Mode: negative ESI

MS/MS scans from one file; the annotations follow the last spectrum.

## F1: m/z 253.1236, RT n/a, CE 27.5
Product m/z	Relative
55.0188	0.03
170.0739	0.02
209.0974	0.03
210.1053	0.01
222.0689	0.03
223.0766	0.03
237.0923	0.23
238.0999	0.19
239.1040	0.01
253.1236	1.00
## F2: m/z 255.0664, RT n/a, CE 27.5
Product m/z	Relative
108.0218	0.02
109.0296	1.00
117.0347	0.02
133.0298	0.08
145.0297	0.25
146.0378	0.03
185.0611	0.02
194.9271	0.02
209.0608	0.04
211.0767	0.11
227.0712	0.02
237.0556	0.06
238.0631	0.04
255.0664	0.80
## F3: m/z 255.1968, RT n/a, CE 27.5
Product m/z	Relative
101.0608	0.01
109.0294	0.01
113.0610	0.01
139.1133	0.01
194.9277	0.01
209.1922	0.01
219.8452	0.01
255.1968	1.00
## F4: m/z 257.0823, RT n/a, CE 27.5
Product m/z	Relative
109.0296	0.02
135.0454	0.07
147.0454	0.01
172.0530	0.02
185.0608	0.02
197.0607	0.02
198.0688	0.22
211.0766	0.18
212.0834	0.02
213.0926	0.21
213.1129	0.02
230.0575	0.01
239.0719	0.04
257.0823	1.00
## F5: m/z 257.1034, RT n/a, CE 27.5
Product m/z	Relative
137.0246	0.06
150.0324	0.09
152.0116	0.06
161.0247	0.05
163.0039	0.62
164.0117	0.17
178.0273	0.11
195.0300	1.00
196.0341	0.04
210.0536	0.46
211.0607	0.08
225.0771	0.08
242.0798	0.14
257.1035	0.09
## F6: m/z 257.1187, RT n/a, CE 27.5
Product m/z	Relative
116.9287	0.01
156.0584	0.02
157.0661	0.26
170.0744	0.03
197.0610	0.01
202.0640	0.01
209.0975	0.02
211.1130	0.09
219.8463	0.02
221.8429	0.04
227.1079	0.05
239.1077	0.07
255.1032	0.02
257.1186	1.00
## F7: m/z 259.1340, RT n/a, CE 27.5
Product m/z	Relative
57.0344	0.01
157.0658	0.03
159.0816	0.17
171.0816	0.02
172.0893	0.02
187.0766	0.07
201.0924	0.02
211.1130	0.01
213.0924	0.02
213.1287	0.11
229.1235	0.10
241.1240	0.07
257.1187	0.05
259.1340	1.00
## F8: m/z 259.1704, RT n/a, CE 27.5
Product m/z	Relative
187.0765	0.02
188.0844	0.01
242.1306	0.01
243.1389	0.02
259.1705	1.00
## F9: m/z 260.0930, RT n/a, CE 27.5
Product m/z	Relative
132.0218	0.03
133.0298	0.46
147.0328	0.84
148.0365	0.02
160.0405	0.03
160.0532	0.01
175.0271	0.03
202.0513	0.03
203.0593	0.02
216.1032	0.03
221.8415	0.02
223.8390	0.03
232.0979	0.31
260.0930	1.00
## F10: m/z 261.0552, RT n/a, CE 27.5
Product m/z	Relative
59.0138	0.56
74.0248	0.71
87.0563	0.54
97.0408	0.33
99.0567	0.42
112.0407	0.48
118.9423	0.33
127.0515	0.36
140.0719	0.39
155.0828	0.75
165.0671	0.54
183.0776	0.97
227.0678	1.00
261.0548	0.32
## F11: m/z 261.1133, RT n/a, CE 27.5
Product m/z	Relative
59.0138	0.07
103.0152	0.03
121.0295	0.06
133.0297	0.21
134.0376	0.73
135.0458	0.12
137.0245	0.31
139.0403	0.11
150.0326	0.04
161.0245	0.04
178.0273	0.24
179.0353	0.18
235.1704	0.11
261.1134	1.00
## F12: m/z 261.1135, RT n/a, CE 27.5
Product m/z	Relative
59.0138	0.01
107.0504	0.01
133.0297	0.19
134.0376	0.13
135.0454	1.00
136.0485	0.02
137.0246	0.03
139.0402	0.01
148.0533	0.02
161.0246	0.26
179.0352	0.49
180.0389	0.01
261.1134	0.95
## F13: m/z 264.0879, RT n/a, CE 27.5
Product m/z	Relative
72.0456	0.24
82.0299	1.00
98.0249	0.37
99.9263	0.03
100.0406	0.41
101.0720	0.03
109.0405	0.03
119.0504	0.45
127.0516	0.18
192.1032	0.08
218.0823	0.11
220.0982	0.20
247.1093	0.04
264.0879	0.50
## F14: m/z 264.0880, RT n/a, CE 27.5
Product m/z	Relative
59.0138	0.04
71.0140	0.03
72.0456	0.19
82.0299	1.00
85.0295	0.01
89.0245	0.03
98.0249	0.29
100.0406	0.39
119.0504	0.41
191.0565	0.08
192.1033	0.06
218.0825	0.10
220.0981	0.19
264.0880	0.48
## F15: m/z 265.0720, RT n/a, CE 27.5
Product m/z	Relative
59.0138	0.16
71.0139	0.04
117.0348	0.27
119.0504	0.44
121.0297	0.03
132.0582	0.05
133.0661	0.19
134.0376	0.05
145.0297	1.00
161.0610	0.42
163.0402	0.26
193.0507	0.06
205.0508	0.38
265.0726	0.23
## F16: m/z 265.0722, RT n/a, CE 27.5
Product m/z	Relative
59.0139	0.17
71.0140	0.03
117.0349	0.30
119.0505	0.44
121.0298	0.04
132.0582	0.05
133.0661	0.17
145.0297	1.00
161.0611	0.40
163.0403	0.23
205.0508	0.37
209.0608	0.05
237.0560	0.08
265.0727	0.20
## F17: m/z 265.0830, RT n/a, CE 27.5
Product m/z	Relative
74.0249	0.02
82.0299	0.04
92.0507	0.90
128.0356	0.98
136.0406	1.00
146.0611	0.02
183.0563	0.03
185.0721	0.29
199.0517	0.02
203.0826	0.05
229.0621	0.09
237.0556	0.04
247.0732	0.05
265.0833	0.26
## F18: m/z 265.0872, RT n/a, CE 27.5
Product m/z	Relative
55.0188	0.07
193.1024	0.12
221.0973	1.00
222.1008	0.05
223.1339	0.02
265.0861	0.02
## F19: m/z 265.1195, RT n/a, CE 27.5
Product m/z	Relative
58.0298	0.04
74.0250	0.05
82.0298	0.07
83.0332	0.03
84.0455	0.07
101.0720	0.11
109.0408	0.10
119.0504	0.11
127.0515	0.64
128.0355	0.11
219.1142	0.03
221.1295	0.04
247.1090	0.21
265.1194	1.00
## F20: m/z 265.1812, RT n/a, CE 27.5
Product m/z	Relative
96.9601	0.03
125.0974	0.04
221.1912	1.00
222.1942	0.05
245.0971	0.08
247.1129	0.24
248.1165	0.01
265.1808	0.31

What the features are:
F1 (253.1236): Composition C17H17O2-; not identified further. (p = 1.00).
Fragment ions: m/z 55.0188 C3H3O- (loss of C14H14O) | m/z 209.0974 C15H13O- (loss of C2H4O) | m/z 223.0766 C15H11O2- (loss of C2H6) | m/z 237.0923 C16H13O2- (loss of CH4) | m/z 238.0999 C16H14O2-• | m/z 253.1236 C17H17O2- (precursor)
F2 (255.0664): Composition C15H11O4-; not identified further.
Fragment ions: m/z 109.0296 C6H5O2- (loss of C9H6O2) | m/z 133.0298 C8H5O2- (loss of C7H6O2) | m/z 145.0297 C9H5O2- (loss of C6H6O2) | m/z 211.0767 C14H11O2- (loss of CO2) | m/z 237.0556 C15H9O3- (loss of H2O) | m/z 255.0664 C15H11O4- (precursor)
F3 (255.1968): Composition C15H27O3-; not identified further. (p = 0.97).
Fragment ions: m/z 101.0608 C5H9O2- (loss of C10H18O) | m/z 109.0294 C6H5O2- (loss of C9H22O) | m/z 113.0610 C6H9O2- (loss of C9H18O) | m/z 139.1133 C9H15O- (loss of C6H12O2) | m/z 209.1922 C14H25O- (loss of CH2O2) | m/z 255.1968 C15H27O3- (precursor)
F4 (257.0823): Composition C15H13O4-; not identified further. (p = 0.99).
Fragment ions: m/z 109.0296 C6H5O2- (loss of C9H8O2) | m/z 135.0454 C8H7O2- (loss of C7H6O2) | m/z 147.0454 C9H7O2- (loss of C6H6O2) | m/z 185.0608 C12H9O2- (loss of C3H4O2) | m/z 197.0607 C13H9O2- (loss of C2H4O2) | m/z 198.0688 C13H10O2-• | m/z 211.0766 C14H11O2- (loss of CH2O2) | m/z 213.0926 C14H13O2- (loss of CO2) | m/z 239.0719 C15H11O3- (loss of H2O) | m/z 257.0823 C15H13O4- (precursor)
F5 (257.1034): Likely formula C12H18O6 ([M-H]-, ion C12H17O6-). (p = 0.99).
Fragment ions: m/z 137.0246 C7H5O3- (loss of C5H12O3) | m/z 161.0247 C9H5O3- (loss of C3H12O3) | m/z 178.0273 C9H6O4-• | m/z 195.0300 C9H7O5- (loss of C3H10O) | m/z 210.0536 C10H10O5-• | m/z 211.0607 C10H11O5- (loss of C2H6O) | m/z 225.0771 C11H13O5- (loss of CH4O) | m/z 242.0798 C11H14O6-• | m/z 257.1035 C12H17O6- (precursor)
F6 (257.1187): Composition C16H17O3-; not identified further.
Fragment ions: m/z 157.0661 C11H9O- (loss of C5H8O2) | m/z 170.0744 C12H10O-• | m/z 197.0610 C13H9O2- (loss of C3H8O) | m/z 209.0975 C15H13O- (loss of CH4O2) | m/z 211.1130 C15H15O- (loss of CH2O2) | m/z 227.1079 C15H15O2- (loss of CH2O) | m/z 239.1077 C16H15O2- (loss of H2O) | m/z 257.1186 C16H17O3- (precursor)
F7 (259.1340): Composition C16H19O3-; not identified further. (p = 1.00).
Fragment ions: m/z 57.0344 C3H5O- | m/z 157.0658 C11H9O- (loss of C5H10O2) | m/z 159.0816 C11H11O- (loss of C5H8O2) | m/z 171.0816 C12H11O- (loss of C4H8O2) | m/z 172.0893 C12H12O-• | m/z 187.0766 C12H11O2- (loss of C4H8O) | m/z 201.0924 C13H13O2- (loss of C3H6O) | m/z 211.1130 C15H15O- (loss of CH4O2) | m/z 213.0924 C14H13O2- (loss of C2H6O) | m/z 213.1287 C15H17O- (loss of CH2O2) | m/z 229.1235 C15H17O2- (loss of CH2O) | m/z 241.1240 C16H17O2- (loss of H2O) | m/z 259.1340 C16H19O3- (precursor)
F8 (259.1704): Likely formula C17H24O2 ([M-H]-, ion C17H23O2-). (p = 0.91).
Candidates for C17H24O2 [M-H]-, with the chance of each: CC1(C)CCCC2(C)c3c(O)ccc(O)c3CCC12, p=30% | CC1(C)CCCC2(C)c3cc(O)c(O)cc3CCC12, p=15% | CC1(C)CCCC2(C)c3ccc(O)c(O)c3CCC12, p=11% | CC1(C)CCCC2(C)c3c(ccc(O)c3O)CCC12, p=9% | something else, p=35%
Fragment ions: m/z 187.0765 C12H11O2- (loss of C5H12) | m/z 188.0844 C12H12O2-• | m/z 243.1389 C16H19O2- (loss of CH4) | m/z 259.1705 C17H23O2- (precursor)
F9 (260.0930): Likely formula C14H15NO4 ([M-H]-, ion C14H14NO4-). (p = 0.99).
Fragment ions: m/z 133.0298 C8H5O2- (loss of C6H9NO2) | m/z 147.0328 C8H5NO2-• | m/z 216.1032 C13H14NO2- (loss of CO2) | m/z 232.0979 C13H14NO3- (loss of CO) | m/z 260.0930 C14H14NO4- (precursor)
F10 (261.0552): Composition C9H13N2O5S-; not identified further. (p = 1.00).
Fragment ions: m/z 59.0138 C2H3O2- | m/z 74.0248 C2H4NO2- (loss of C7H9NO3S) | m/z 87.0563 C3H7N2O- (loss of C6H6O4S) | m/z 97.0408 C4H5N2O- (loss of C5H8O4S) | m/z 99.0567 C4H7N2O- (loss of C5H6O4S) | m/z 112.0407 C5H6NO2- (loss of C4H7NO3S) | m/z 127.0515 C5H7N2O2- (loss of C4H6O3S) | m/z 140.0719 C7H10NO2- (loss of C2H3NO3S) | m/z 155.0828 C7H11N2O2- (loss of C2H2O3S) | m/z 165.0671 C8H9N2O2- (loss of CH4O3S) | m/z 183.0776 C8H11N2O3- (loss of CH2O2S) | m/z 227.0678 C9H11N2O5- (loss of H2S) | m/z 261.0548 C9H13N2O5S- (precursor)
F11 (261.1133): Likely formula C15H18O4 ([M-H]-, ion C15H17O4-). Likely class: Cinnamic acids and derivatives.
Candidates for C15H18O4 [M-H]-, with the chance of each: CCCC=CCOC(=O)C=Cc1ccc(O)c(O)c1 (in silico), p=11% | cyclohexyl (E)-3-(3,4-dihydroxyphenyl)prop-2-enoate, O=C(C=Cc1ccc(O)c(O)c1)OC1CCCCC1, p=4% | something else, p=85%
Fragment ions: m/z 59.0138 C2H3O2- | m/z 121.0295 C7H5O2- (loss of C8H12O2) | m/z 133.0297 C8H5O2- (loss of C7H12O2) | m/z 134.0376 C8H6O2-• | m/z 135.0458 C8H7O2- (loss of C7H10O2) | m/z 137.0245 C7H5O3- (loss of C8H12O) | m/z 139.0403 C7H7O3- (loss of C8H10O) | m/z 161.0245 C9H5O3- (loss of C6H12O) | m/z 178.0273 C9H6O4-• | m/z 179.0353 C9H7O4- (loss of C6H10) | m/z 261.1134 C15H17O4- (precursor)
F12 (261.1135): Likely formula C15H18O4 ([M-H]-, ion C15H17O4-). Likely class: Cinnamic acids and derivatives. (p = 0.99).
Candidates for C15H18O4 [M-H]-, with the chance of each: CCC=CCCOC(=O)C=Cc1ccc(O)c(O)c1 (in silico), p=16% | cyclohexyl (E)-3-(3,4-dihydroxyphenyl)prop-2-enoate, O=C(C=Cc1ccc(O)c(O)c1)OC1CCCCC1, p=13% | something else, p=71%
Fragment ions: m/z 133.0297 C8H5O2- (loss of C7H12O2) | m/z 134.0376 C8H6O2-• | m/z 135.0454 C8H7O2- (loss of C7H10O2) | m/z 161.0246 C9H5O3- (loss of C6H12O) | m/z 179.0352 C9H7O4- (loss of C6H10) | m/z 261.1134 C15H17O4- (precursor)
F13 (264.0879): Composition C13H14NO5-; not identified further. (p = 1.00).
Fragment ions: m/z 72.0456 C3H6NO- (loss of C10H8O4) | m/z 82.0299 C4H4NO- (loss of C9H10O4) | m/z 98.0249 C4H4NO2- (loss of C9H10O3) | m/z 100.0406 C4H6NO2- (loss of C9H8O3) | m/z 119.0504 C8H7O- (loss of C5H7NO4) | m/z 192.1032 C11H14NO2- (loss of C2O3) | m/z 218.0823 C12H12NO3- (loss of CH2O2) | m/z 220.0982 C12H14NO3- (loss of CO2) | m/z 264.0879 C13H14NO5- (precursor)
F14 (264.0880): Composition C13H14NO5-; not identified further.
Fragment ions: m/z 59.0138 C2H3O2- | m/z 72.0456 C3H6NO- (loss of C10H8O4) | m/z 82.0299 C4H4NO- (loss of C9H10O4) | m/z 98.0249 C4H4NO2- (loss of C9H10O3) | m/z 100.0406 C4H6NO2- (loss of C9H8O3) | m/z 119.0504 C8H7O- (loss of C5H7NO4) | m/z 192.1033 C11H14NO2- (loss of C2O3) | m/z 218.0825 C12H12NO3- (loss of CH2O2) | m/z 220.0981 C12H14NO3- (loss of CO2) | m/z 264.0880 C13H14NO5- (precursor)
F15 (265.0720): Composition C13H13O6-; not identified further. Likely class: Cinnamic acids and derivatives.
Fragment ions: m/z 59.0138 C2H3O2- | m/z 117.0348 C8H5O- (loss of C5H8O5) | m/z 119.0504 C8H7O- (loss of C5H6O5) | m/z 133.0661 C9H9O- (loss of C4H4O5) | m/z 145.0297 C9H5O2- (loss of C4H8O4) | m/z 161.0610 C10H9O2- (loss of C3H4O4) | m/z 163.0402 C9H7O3- (loss of C4H6O3) | m/z 193.0507 C10H9O4- (loss of C3H4O2) | m/z 205.0508 C11H9O4- (loss of C2H4O2) | m/z 265.0726 C13H13O6- (precursor)
F16 (265.0722): Composition C13H13O6-; not identified further. (p = 1.00).
Fragment ions: m/z 59.0139 C2H3O2- | m/z 117.0349 C8H5O- (loss of C5H8O5) | m/z 119.0505 C8H7O- (loss of C5H6O5) | m/z 133.0661 C9H9O- (loss of C4H4O5) | m/z 145.0297 C9H5O2- (loss of C4H8O4) | m/z 161.0611 C10H9O2- (loss of C3H4O4) | m/z 163.0403 C9H7O3- (loss of C4H6O3) | m/z 205.0508 C11H9O4- (loss of C2H4O2) | m/z 265.0727 C13H13O6- (precursor)
F17 (265.0830): Composition C12H13N2O5-; not identified further.
Fragment ions: m/z 82.0299 C4H4NO- (loss of C8H9NO4) | m/z 92.0507 C6H6N- (loss of C6H7NO5) | m/z 128.0356 C5H6NO3- (loss of C7H7NO2) | m/z 136.0406 C7H6NO2- (loss of C5H7NO3) | m/z 185.0721 C11H9N2O- (loss of CH4O4) | m/z 203.0826 C11H11N2O2- (loss of CH2O3) | m/z 229.0621 C12H9N2O3- (loss of 2 H2O) | m/z 247.0732 C12H11N2O4- (loss of H2O) | m/z 265.0833 C12H13N2O5- (precursor)
F18 (265.0872): Composition C17H13O3-; not identified further.
Fragment ions: m/z 55.0188 C3H3O- | m/z 193.1024 C15H13- (loss of C2O3) | m/z 221.0973 C16H13O- (loss of CO2) | m/z 265.0861 C17H13O3- (precursor)
F19 (265.1195): Composition C13H17N2O4-; not identified further.
Fragment ions: m/z 58.0298 C2H4NO- | m/z 74.0250 C2H4NO2- (loss of C11H13NO2) | m/z 82.0298 C4H4NO- (loss of C9H13NO3) | m/z 84.0455 C4H6NO- (loss of C9H11NO3) | m/z 101.0720 C4H9N2O- (loss of C9H8O3) | m/z 109.0408 C5H5N2O- (loss of C8H12O3) | m/z 119.0504 C8H7O- (loss of C5H10N2O3) | m/z 127.0515 C5H7N2O2- (loss of C8H10O2) | m/z 128.0355 C5H6NO3- (loss of C8H11NO) | m/z 219.1142 C12H15N2O2- (loss of CH2O2) | m/z 221.1295 C12H17N2O2- (loss of CO2) | m/z 247.1090 C13H15N2O3- (loss of H2O) | m/z 265.1194 C13H17N2O4- (precursor)
F20 (265.1812): Likely formula C16H26O3 ([M-H]-, ion C16H25O3-). (p = 0.96).
Candidates for C16H26O3 [M-H]-, with the chance of each: 4-hydroxy-6-undecylpyran-2-one, CCCCCCCCCCCc1cc(O)cc(=O)o1, p=22% | 4-hydroxy-6-(2-methyldecyl)-pyran-2-one, CCCCCCCCC(C)Cc1cc(O)cc(=O)o1, p=17% | something else, p=61%
Fragment ions: m/z 125.0974 C8H13O- (loss of C8H12O2) | m/z 221.1912 C15H25O- (loss of CO2) | m/z 265.1808 C16H25O3- (precursor)
